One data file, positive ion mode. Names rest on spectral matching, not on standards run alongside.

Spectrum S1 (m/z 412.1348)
61.0400 (26) 130.0650 (60)[C9H8N+] 176.0705 (100)[C10H10NO2+] 177.0740 (5)
Interpretation: Level 4: C17H21N3O9 | [M+H]+. RT = 2.5 min

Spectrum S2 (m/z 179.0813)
105.0335 (44)[C7H5O+ (loss of C2H6N2O)] 132.9695 (2) 133.0759 (42)[C8H9N2+ (loss of CH2O2)] 134.0841 (9)[C8H10N2+•] 135.0917 (2)[C8H11N2+ (loss of CO2)] 161.0709 (23)[C9H9N2O+ (loss of H2O)] 179.0814 (100)[C9H11N2O2+ precursor]
Interpretation: Ion formula C9H11N2O2+; adduct and structure open. RT = 2.5 min

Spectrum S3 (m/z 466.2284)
60.0448 (21)[C2H6NO+] 72.0810 (32)[C4H10N+] 109.1013 (8)[C8H13+] 114.0662 (37)[C4H8N3O+] 119.0852 (8)[C9H11+] 135.1169 (9)[C10H15+] 157.0608 (14)[C6H9N2O3+] 161.1325 (9)[C12H17+] 174.9801 (12) 185.0555 (14)[C7H9N2O4+] 193.1586 (8)[C13H21O+] 202.0822 (100)[C7H12N3O4+] 211.1694 (8)[C13H23O2+] 216.0604 (8)[C7H10N3O5+] 263.1164 (11)[C14H17NO4+•] 265.1552 (11)[C14H21N2O3+] 301.1506 (11)[C12H21N4O5+] 345.1440 (14)[C18H21N2O5+]
Interpretation: Likely formula C21H31N5O7 ([M+H]+, ion C21H32N5O7+). RT = 2.5 min.
Possible structures for C21H31N5O7 [M+H]+ (probability): CC(C)C(NC(=O)C(CC(N)=O)NC(=O)C(N)CO)C(=O)NC(Cc1ccccc1)C(=O)O (in silico), p=0.22 | none of these, p=0.78

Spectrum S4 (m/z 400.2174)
59.0495 (7)[C3H7O+] 73.0650 (100)[C4H9O+] 131.1066 (42)[C7H15O2+] 141.0181 (7)[C6H5O4+] 207.1590 (36)[C10H23O4+]
Interpretation: Likely formula C16H30O10 ([M+NH4]+, ion C16H34NO10+). Likely class: Organooxygen compounds. RT = 2.6 min.
Possible structures for C16H30O10 [M+NH4]+ (probability): COCC(C)OCC(C)OCC(C)OC1OC(C(=O)O)C(O)C(O)C1O (in silico), p=0.14 | none of these, p=0.86

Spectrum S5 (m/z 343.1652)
60.0812 (23)[C3H10N+] 85.0285 (65)[C4H5O2+] 93.0698 (15)[C7H9+] 117.0697 (12)[C9H9+] 119.0855 (28)[C9H11+] 120.0807 (38)[C8H10N+] 121.0646 (9)[C8H9O+] 135.0803 (28)[C9H11O+] 153.0909 (13)[C9H13O2+] 162.0913 (100)[C10H12NO+] 163.0753 (59)[C10H11O2+] 164.0786 (10) 181.0859 (23)[C10H13O3+] 186.0489 (12) 202.1072 (11)[C9H16NO4+] 206.0810 (14)[C11H12NO3+] 243.1463 (10) 281.1644 (43)[C18H21N2O+ (loss of CH2O3)]
Interpretation: Ion formula probably C19H23N2O4+. RT = 2.6 min

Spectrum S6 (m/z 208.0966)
73.0650 (21) 95.0855 (4) 120.0807 (100)[C8H10N+ (loss of C3H4O3)] 134.0963 (16) 162.0912 (10)[C10H12NO+ (loss of CH2O2)] 166.0862 (23)[C9H12NO2+ (loss of C2H2O)]
Interpretation: C11H13NO3, [M+H]+: N-acetylphenylalanine or an isomer (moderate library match). CC(=O)NC(Cc1ccccc1)C(=O)O. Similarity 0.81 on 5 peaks. RT = 2.6 min

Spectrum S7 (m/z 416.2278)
81.0700 (13)[C6H9+] 84.0808 (10)[C5H10N+] 89.0597 (6)[C4H9O2+] 99.0440 (9)[C5H7O2+] 102.0912 (8)[C5H12NO+] 115.0390 (8)[C5H7O3+] 123.1167 (39)[C9H15+] 145.0494 (23)[C6H9O4+] 159.0652 (12)[C7H11O4+] 162.0760 (5)[C6H12NO4+] 202.1072 (100)[C9H16NO4+] 203.1106 (4) 216.1231 (40)[C10H18NO4+] 223.0961 (6)[C12H15O4+] 228.1232 (4)[C11H18NO4+] 269.1166 (4)[C17H17O3+] 416.2270 (40)[C20H34NO8+ precursor]
Interpretation: Likely formula C20H33NO8 ([M+H]+, ion C20H34NO8+). RT = 2.6 min

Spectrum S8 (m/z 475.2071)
120.0807 (64)[C8H10N+] 121.0647 (6)[C8H9O+] 162.0913 (100)[C10H12NO+] 281.1643 (67)[C18H21N2O+] 282.1675 (6) 299.1744 (7)[C18H23N2O2+] 475.2074 (11)[C24H31N2O8+ precursor]
Interpretation: Likely formula C24H30N2O8 ([M+H]+, ion C24H31N2O8+). RT = 2.6 min.
Possible structures for C24H30N2O8 [M+H]+ (probability): CC(=O)Nc1ccc(CCNCC(OC2OC(C(=O)O)C(O)C(O)C2O)c2ccccc2)cc1 (in silico), p=0.20 | none of these, p=0.80

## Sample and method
Source: Homo sapiens
MS platform: Q Exactive
Preparation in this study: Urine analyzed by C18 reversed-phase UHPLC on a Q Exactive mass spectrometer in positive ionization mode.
This injection: method: C18 RP-UHPLC positive mode, Q Exactive; material: urine; clinical group: healthy
Dataset: SEED Grants - - Urine
MassIVE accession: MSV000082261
